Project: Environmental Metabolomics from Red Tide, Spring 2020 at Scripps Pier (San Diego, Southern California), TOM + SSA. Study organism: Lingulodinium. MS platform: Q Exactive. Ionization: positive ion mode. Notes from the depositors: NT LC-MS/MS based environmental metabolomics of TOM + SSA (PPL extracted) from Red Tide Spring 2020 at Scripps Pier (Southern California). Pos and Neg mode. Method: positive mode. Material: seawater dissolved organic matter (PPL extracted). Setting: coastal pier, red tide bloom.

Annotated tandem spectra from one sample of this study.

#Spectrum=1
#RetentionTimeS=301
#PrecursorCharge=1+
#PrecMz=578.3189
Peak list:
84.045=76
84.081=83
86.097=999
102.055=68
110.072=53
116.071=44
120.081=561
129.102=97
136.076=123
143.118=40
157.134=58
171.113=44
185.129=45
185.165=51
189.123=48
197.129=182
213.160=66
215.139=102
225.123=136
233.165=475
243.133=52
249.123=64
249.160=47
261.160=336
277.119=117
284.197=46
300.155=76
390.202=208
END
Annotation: Likely formula C28H43N5O8 ([M+H]+, ion C28H44N5O8+). Class: Polypeptides. Estimated probability 0.98.
Peak assignments: 84.045 C4H6NO+; 84.081 C5H10N+; 86.097 C5H12N+; 102.055 C4H8NO2+; 110.072 C5H8N3+; 116.071 C5H10NO2+; 136.076 C8H10NO+; 143.118 C7H15N2O+; 157.134 C8H17N2O+; 171.113 C8H15N2O2+; 185.129 C9H17N2O2+; 185.165 C10H21N2O+; 189.123 C8H17N2O3+; 197.129 C10H17N2O2+; 213.160 C11H21N2O2+; 215.139 C10H19N2O3+; 225.123 C11H17N2O3+; 233.165 C14H21N2O+; 249.123 C13H17N2O3+; 249.160 C14H21N2O2+; 261.160 C15H21N2O2+; 277.119 C14H17N2O4+; 284.197 C14H26N3O3+; 300.155 C13H22N3O5+; 390.202 C20H28N3O5+

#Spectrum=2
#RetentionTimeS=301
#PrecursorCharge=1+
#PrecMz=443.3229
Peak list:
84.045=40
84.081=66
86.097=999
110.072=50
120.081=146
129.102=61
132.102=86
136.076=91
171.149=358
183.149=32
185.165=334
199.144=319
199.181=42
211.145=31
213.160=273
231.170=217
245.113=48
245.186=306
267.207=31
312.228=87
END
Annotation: Likely formula C22H42N4O5 ([M+H]+, ion C22H43N4O5+). Estimated probability 0.98.
Peak assignments: 84.045 C4H6NO+; 84.081 C5H10N+; 86.097 C5H12N+; 110.072 C5H8N3+; 132.102 C6H14NO2+; 136.076 C8H10NO+; 171.149 C9H19N2O+; 185.165 C10H21N2O+; 199.144 C10H19N2O2+; 199.181 C11H23N2O+; 213.160 C11H21N2O2+; 231.170 C11H23N2O3+; 245.113 C10H17N2O5+; 245.186 C12H25N2O3+; 312.228 C16H30N3O3+

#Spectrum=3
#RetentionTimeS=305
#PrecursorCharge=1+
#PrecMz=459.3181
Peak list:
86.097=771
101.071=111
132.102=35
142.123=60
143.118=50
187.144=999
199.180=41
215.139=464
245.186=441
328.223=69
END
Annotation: Likely formula C22H42N4O6 ([M+H]+, ion C22H43N4O6+). Estimated probability 1.00.
Peak assignments: 86.097 C5H12N+; 101.071 C4H9N2O+; 142.123 C8H16NO+; 143.118 C7H15N2O+; 187.144 C9H19N2O2+; 199.180 C11H23N2O+; 215.139 C10H19N2O3+; 245.186 C12H25N2O3+; 328.223 C16H30N3O4+

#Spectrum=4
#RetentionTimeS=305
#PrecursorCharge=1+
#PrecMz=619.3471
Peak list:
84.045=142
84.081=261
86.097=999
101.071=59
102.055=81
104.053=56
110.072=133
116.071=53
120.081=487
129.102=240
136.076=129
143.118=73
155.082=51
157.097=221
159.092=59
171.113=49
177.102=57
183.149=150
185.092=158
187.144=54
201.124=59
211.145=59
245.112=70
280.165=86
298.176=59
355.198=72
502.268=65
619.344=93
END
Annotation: Likely formula C30H46N6O8 ([M+H]+, ion C30H47N6O8+). Class: Polypeptides. Estimated probability 0.90.
Peak assignments: 84.045 C4H6NO+; 84.081 C5H10N+; 86.097 C5H12N+; 101.071 C4H9N2O+; 102.055 C4H8NO2+; 110.072 C5H8N3+; 116.071 C5H10NO2+; 136.076 C8H10NO+; 143.118 C7H15N2O+; 155.082 C7H11N2O2+; 157.097 C7H13N2O2+; 159.092 C10H11N2+; 171.113 C8H15N2O2+; 177.102 C10H13N2O+; 183.149 C10H19N2O+; 185.092 C8H13N2O3+; 187.144 C9H19N2O2+; 201.124 C9H17N2O3+; 211.145 C11H19N2O2+; 298.176 C14H24N3O4+; 355.198 C16H27N4O5+; 502.268 C25H36N5O6+; 619.344 C30H47N6O8+ (precursor)

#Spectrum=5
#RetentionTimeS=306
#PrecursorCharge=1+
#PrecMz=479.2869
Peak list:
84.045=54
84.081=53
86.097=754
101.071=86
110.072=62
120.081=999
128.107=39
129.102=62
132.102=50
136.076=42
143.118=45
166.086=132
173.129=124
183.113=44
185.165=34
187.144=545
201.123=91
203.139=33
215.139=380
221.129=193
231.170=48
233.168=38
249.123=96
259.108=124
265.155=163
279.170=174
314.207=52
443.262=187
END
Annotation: Likely formula C24H38N4O6 ([M+H]+, ion C24H39N4O6+). Class: Polypeptides. Estimated probability 0.98.
Peak assignments: 84.045 C4H6NO+; 84.081 C5H10N+; 86.097 C5H12N+; 101.071 C4H9N2O+; 110.072 C5H8N3+; 132.102 C6H14NO2+; 136.076 C8H10NO+; 143.118 C7H15N2O+; 166.086 C9H12NO2+; 173.129 C8H17N2O2+; 183.113 C9H15N2O2+; 187.144 C9H19N2O2+; 201.123 C9H17N2O3+; 215.139 C10H19N2O3+; 221.129 C12H17N2O2+; 231.170 C11H23N2O3+; 249.123 C13H17N2O3+; 259.108 C14H15N2O3+; 265.155 C14H21N2O3+; 279.170 C15H23N2O3+; 314.207 C15H28N3O4+

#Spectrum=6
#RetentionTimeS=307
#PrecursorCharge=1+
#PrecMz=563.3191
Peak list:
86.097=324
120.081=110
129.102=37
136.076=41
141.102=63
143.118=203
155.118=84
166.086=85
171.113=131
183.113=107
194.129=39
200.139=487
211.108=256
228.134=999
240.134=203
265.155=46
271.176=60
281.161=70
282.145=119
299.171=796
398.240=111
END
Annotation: Likely formula C27H42N6O7 ([M+H]+, ion C27H43N6O7+). Class: Carboxylic acids and derivatives. Estimated probability 0.98.
Ranked candidates for C27H42N6O7 [M+H]+: 20% CC(C)CC(NC(=O)C(N)CC(N)=O)C(=O)NC(C)C(=O)NC(C(=O)NC(Cc1ccccc1)C(=O)O)C(C)C (in silico); 80% none of these
Peak assignments: 86.097 C5H12N+; 136.076 C8H10NO+; 141.102 C7H13N2O+; 143.118 C7H15N2O+; 155.118 C8H15N2O+; 166.086 C9H12NO2+; 171.113 C8H15N2O2+; 183.113 C9H15N2O2+; 200.139 C9H18N3O2+; 211.108 C10H15N2O3+; 228.134 C10H18N3O3+; 240.134 C11H18N3O3+; 265.155 C14H21N2O3+; 271.176 C12H23N4O3+; 282.145 C13H20N3O4+; 299.171 C13H23N4O4+; 398.240 C18H32N5O5+

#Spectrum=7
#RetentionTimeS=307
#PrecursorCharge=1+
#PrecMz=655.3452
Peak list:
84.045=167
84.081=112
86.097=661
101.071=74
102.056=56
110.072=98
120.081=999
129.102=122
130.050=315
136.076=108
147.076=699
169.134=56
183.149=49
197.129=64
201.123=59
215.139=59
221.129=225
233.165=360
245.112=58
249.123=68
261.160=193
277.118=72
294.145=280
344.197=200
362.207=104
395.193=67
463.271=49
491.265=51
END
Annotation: Likely formula C33H46N6O8 ([M+H]+, ion C33H47N6O8+). Class: Carboxylic acids and derivatives. Estimated probability 1.00.
Peak assignments: 84.045 C4H6NO+; 84.081 C5H10N+; 86.097 C5H12N+; 101.071 C4H9N2O+; 102.056 C4H8NO2+; 110.072 C5H8N3+; 130.050 C5H8NO3+; 136.076 C8H10NO+; 147.076 C5H11N2O3+; 169.134 C9H17N2O+; 183.149 C10H19N2O+; 197.129 C10H17N2O2+; 201.123 C9H17N2O3+; 215.139 C10H19N2O3+; 221.129 C12H17N2O2+; 233.165 C14H21N2O+; 249.123 C13H17N2O3+; 261.160 C15H21N2O2+; 294.145 C14H20N3O4+; 344.197 C19H26N3O3+; 362.207 C19H28N3O4+; 395.193 C18H27N4O6+

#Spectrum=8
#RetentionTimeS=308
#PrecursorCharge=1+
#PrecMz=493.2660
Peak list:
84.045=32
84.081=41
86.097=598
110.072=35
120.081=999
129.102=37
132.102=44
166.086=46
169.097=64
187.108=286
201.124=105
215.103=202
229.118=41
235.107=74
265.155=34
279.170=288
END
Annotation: Likely formula C24H36N4O7 ([M+H]+, ion C24H37N4O7+). Class: Polypeptides. Estimated probability 0.94.
Peak assignments: 84.081 C5H10N+; 86.097 C5H12N+; 132.102 C6H14NO2+; 166.086 C9H12NO2+; 169.097 C8H13N2O2+; 187.108 C8H15N2O3+; 201.124 C9H17N2O3+; 215.103 C9H15N2O4+; 229.118 C10H17N2O4+; 235.107 C12H15N2O3+; 279.170 C15H23N2O3+
